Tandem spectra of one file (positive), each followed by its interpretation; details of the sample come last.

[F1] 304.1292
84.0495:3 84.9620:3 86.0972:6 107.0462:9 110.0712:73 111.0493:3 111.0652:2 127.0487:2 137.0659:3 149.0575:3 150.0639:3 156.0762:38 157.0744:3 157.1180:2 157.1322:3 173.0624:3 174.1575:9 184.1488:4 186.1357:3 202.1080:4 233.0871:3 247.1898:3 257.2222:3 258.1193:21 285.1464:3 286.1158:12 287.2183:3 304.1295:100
Ion C15H18N3O4+, likely [M+H]+ of C15H17N3O4; structure open. Likely class: Carboxylic acids and derivatives. Estimated probability 0.98. It comes off at 2.2 min.
Peak formulas, by exact mass: m/z 86.0972 C5H12N+; m/z 110.0712 C5H8N3+; m/z 156.0762 C6H10N3O2+; m/z 304.1295 C15H18N3O4+ (precursor)

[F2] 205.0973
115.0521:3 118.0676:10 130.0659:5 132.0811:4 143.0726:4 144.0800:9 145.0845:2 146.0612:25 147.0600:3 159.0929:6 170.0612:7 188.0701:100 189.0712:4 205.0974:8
Putatively Tryptophan (C11H12N2O2, [M+H]+): NC(Cc1c[nH]c2ccccc12)C(=O)O Alternative with the same formula: O=C(O)CNCc1c[nH]c2ccccc12. Class: Organoheterocyclic compounds > Indoles and derivatives. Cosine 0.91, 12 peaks. It comes off at 2.3 min.
Peak formulas, by exact mass: m/z 130.0659 C9H8N+ (loss of C2H5NO2); m/z 132.0811 C9H10N+ (loss of C2H3NO2); m/z 144.0800 C10H10N+ (loss of CH3NO2); m/z 188.0701 C11H10NO2+ (loss of NH3); m/z 205.0974 C11H13N2O2+ (precursor)

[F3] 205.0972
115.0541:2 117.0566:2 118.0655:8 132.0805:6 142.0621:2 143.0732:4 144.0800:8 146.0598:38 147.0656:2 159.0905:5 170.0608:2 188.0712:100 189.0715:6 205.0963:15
Tryptophan, C11H12N2O2, [M+H]+, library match (level 2). SMILES O=C(O)C(N)Cc1c[nH]c2ccccc12 Alternative with the same formula: O=C(O)CNCc1c[nH]c2ccccc12. Belongs to Organoheterocyclic compounds > Indoles and derivatives. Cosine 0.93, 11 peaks. It comes off at 2.3 min.
Peak formulas, by exact mass: m/z 115.0541 C9H7+ (loss of C2H6N2O2); m/z 118.0655 C8H8N+ (loss of C3H5NO2); m/z 132.0805 C9H10N+ (loss of C2H3NO2); m/z 144.0800 C10H10N+ (loss of CH3NO2); m/z 146.0598 C9H8NO+ (loss of C2H5NO); m/z 159.0905 C10H11N2+ (loss of CH2O2); m/z 188.0712 C11H10NO2+ (loss of NH3); m/z 205.0963 C11H13N2O2+ (precursor)

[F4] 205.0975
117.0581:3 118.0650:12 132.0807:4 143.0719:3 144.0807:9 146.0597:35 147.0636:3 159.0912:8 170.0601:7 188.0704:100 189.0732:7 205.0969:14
[M+H]+, C11H12N2O2, NC(Cc1c[nH]c2ccccc12)C(=O)O, Tryptophan [level 2] The spectrum does not separate it from O=C(O)CNCc1c[nH]c2ccccc12. (Indoles and derivatives). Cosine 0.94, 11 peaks. It comes off at 2.3 min.
Peak formulas, by exact mass: m/z 118.0650 C8H8N+ (loss of C3H5NO2); m/z 132.0807 C9H10N+ (loss of C2H3NO2); m/z 144.0807 C10H10N+ (loss of CH3NO2); m/z 146.0597 C9H8NO+ (loss of C2H5NO); m/z 159.0912 C10H11N2+ (loss of CH2O2); m/z 170.0601 C11H8NO+ (loss of H2O + NH3); m/z 188.0704 C11H10NO2+ (loss of NH3); m/z 205.0969 C11H13N2O2+ (precursor)

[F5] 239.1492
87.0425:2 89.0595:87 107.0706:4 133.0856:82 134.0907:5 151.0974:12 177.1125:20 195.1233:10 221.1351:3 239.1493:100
The ion is C10H23O6+. Likely class: Organooxygen compounds. Estimated probability 1.00. It comes off at 2.4 min.
Peak formulas, by exact mass: m/z 89.0595 C4H9O2+; m/z 107.0706 C4H11O3+; m/z 133.0856 C6H13O3+; m/z 177.1125 C8H17O4+ (loss of C2H6O2); m/z 195.1233 C8H19O5+ (loss of C2H4O); m/z 239.1493 C10H23O6+ (precursor)

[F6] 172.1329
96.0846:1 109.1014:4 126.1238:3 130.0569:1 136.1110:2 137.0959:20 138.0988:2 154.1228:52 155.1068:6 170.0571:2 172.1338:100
C9H17NO2, seen as [M+H]+. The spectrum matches gabapentin, C1CCCC(CN)(CC(=O)O)C1 (MSI level 2). Regioisomers cannot be ruled out by MS2. (Carboxylic acids and derivatives). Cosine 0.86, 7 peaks. It comes off at 2.4 min.
Peak formulas, by exact mass: m/z 136.1110 C9H14N+ (loss of 2 H2O); m/z 137.0959 C9H13O+ (loss of H2O + NH3); m/z 154.1228 C9H16NO+ (loss of H2O); m/z 155.1068 C9H15O2+ (loss of NH3); m/z 172.1338 C9H18NO2+ (precursor)

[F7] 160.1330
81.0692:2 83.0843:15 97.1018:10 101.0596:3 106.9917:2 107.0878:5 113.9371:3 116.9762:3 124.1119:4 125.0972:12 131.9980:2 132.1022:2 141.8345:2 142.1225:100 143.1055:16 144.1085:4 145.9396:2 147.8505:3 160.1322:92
C8H17NO2, seen as [M+H]+. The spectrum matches Pregabalin, CC(C)CC(CN)CC(=O)O (MSI level 2). A positional isomer or stereoisomer could give the same spectrum. Compound class: Organic acids and derivatives > Carboxylic acids and derivatives. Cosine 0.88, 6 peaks. It comes off at 2.4 min.
Peak formulas, by exact mass: m/z 97.1018 C7H13+ (loss of CH5NO2); m/z 124.1119 C8H14N+ (loss of 2 H2O); m/z 142.1225 C8H16NO+ (loss of H2O); m/z 143.1055 C8H15O2+ (loss of NH3); m/z 160.1322 C8H18NO2+ (precursor)

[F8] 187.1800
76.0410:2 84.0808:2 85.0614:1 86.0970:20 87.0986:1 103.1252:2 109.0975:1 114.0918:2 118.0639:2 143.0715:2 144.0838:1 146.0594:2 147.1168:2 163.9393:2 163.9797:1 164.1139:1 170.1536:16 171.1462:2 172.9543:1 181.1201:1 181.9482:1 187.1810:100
Ion C10H23N2O+, likely [M+H]+ of C10H22N2O; structure open. Likely class: Carboximidic acids and derivatives. Estimated probability 0.94. It comes off at 2.4 min.
Peak formulas, by exact mass: m/z 84.0808 C5H10N+; m/z 86.0970 C5H12N+; m/z 114.0918 C6H12NO+ (loss of C4H11N); m/z 170.1536 C10H20NO+ (loss of NH3); m/z 187.1810 C10H23N2O+ (precursor)

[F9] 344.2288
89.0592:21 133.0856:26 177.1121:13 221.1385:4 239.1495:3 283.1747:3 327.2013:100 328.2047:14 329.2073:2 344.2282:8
C14H30O8, seen as [M+NH4]+; assigned to heptaethylene glycol, OCCOCCOCCOCCOCCOCCOCCO. Likely class: Organooxygen compounds. Estimated probability 0.97. It comes off at 2.7 min.
Peak formulas, by exact mass: m/z 89.0592 C4H9O2+ (*CCOCCO); m/z 133.0856 C6H13O3+ (*CCOCCOCCO); m/z 177.1121 C8H17O4+ (*CCOCCOCCOCCO); m/z 327.2013 C14H31O8+ (loss of NH3); m/z 344.2282 C14H34NO8+ (precursor)
Structure candidates for C14H30O8 [M+NH4]+, most likely first: heptaethylene glycol, OCCOCCOCCOCCOCCOCCOCCO, p=0.97; none of these, p=0.03

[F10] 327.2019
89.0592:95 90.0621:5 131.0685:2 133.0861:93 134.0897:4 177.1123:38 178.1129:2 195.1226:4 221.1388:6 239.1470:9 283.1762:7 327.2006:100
The ion is C14H31O8+. Likely class: Organooxygen compounds. Estimated probability 1.00. It comes off at 2.7 min.
Peak formulas, by exact mass: m/z 89.0592 C4H9O2+; m/z 133.0861 C6H13O3+; m/z 177.1123 C8H17O4+; m/z 195.1226 C8H19O5+; m/z 221.1388 C10H21O5+; m/z 327.2006 C14H31O8+ (precursor)

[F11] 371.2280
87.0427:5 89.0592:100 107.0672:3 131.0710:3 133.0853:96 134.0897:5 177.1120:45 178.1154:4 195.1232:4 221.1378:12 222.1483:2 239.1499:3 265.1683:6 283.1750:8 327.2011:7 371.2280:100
The ion is C16H35O9+. Likely class: Organooxygen compounds. Estimated probability 0.99. It comes off at 2.8 min.
Peak formulas, by exact mass: m/z 89.0592 C4H9O2+; m/z 133.0853 C6H13O3+; m/z 177.1120 C8H17O4+; m/z 221.1378 C10H21O5+; m/z 283.1750 C12H27O7+ (loss of C4H8O2); m/z 327.2011 C14H31O8+ (loss of C2H4O); m/z 371.2280 C16H35O9+ (precursor)

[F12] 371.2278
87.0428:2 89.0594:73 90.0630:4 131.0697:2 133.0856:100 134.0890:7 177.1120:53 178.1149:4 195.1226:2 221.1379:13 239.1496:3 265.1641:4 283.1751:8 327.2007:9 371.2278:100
The ion is C16H35O9+. Likely class: Organooxygen compounds. Estimated probability 0.99. It comes off at 2.8 min.
Peak formulas, by exact mass: m/z 89.0594 C4H9O2+; m/z 133.0856 C6H13O3+; m/z 177.1120 C8H17O4+; m/z 221.1379 C10H21O5+; m/z 283.1751 C12H27O7+ (loss of C4H8O2); m/z 327.2007 C14H31O8+ (loss of C2H4O); m/z 371.2278 C16H35O9+ (precursor)

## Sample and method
Species: Homo sapiens
Mass spectrometer: maXis impact HD
Preparation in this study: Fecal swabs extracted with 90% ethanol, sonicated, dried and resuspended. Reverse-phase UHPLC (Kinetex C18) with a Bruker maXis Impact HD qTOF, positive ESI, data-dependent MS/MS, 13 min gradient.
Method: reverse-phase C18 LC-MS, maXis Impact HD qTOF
Extract: 90% ethanol-water
Material: stool (fecal swab)
Study: American Gut Phase 1 - Metabolomics
Tags: human, stool, fecal, metabolome
MassIVE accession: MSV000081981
